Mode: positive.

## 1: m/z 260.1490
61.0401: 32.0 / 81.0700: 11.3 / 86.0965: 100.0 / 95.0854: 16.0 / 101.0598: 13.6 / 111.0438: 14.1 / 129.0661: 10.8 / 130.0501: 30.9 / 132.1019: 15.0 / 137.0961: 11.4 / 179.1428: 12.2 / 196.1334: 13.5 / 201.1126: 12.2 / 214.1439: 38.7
Ion C12H22NO5+, likely [M+H]+ of C12H21NO5; structure open. Likely class: Carboxylic acids and derivatives. Observed at 179 s.
Fragment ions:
81.0700: C6H9+
86.0965: C5H12N+
95.0854: C7H11+
101.0598: C5H9O2+
111.0438: C6H7O2+
130.0501: C5H8NO3+
132.1019: C6H14NO2+
137.0961: C9H13O+
196.1334: C11H18NO2+
201.1126: C10H17O4+
214.1439: C11H20NO3+
Possible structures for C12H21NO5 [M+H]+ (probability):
0.05 6-[(1-carboxy-3-methylbutyl)amino]-6-oxohexanoic acid, CC(C)CC(NC(=O)CCCCC(=O)O)C(=O)O (in silico)
0.05 CCC(C)C(NC(=O)CCCCC(=O)O)C(=O)O (in silico)
0.90 something else

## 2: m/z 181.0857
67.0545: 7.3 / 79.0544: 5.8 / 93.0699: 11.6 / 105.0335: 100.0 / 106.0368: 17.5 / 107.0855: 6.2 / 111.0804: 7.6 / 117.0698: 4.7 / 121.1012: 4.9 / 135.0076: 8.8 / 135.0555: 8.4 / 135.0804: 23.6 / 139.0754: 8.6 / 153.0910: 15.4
Ion formula C10H13O3+; adduct and structure open. Observed at 179 s.
Fragment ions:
67.0545: C5H7+
79.0544: C6H7+
93.0699: C7H9+
105.0335: C7H5O+
107.0855: C8H11+
111.0804: C7H11O+
117.0698: C9H9+
135.0804: C9H11O+
139.0754: C8H11O2+
153.0910: C9H13O2+

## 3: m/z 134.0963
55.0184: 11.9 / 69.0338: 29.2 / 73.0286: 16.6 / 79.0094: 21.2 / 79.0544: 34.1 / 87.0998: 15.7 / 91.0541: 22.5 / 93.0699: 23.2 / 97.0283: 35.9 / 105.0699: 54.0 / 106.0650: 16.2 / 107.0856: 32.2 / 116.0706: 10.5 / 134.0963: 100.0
Ion formula C9H12N+; adduct and structure open. Observed at 179 s.
Fragment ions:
79.0544: C6H7+
91.0541: C7H7+
93.0699: C7H9+
105.0699: C8H9+
106.0650: C7H8N+
107.0856: C8H11+
134.0963: C9H12N+ precursor

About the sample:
Source: Homo sapiens
Mass spectrometer: Q Exactive
Preparation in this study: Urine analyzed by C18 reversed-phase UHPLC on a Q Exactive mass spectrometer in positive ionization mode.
Material: urine
Method: C18 RP-UHPLC positive mode, Q Exactive
Clinical group: type 1 diabetes
Dataset: SEED Grants - - Urine
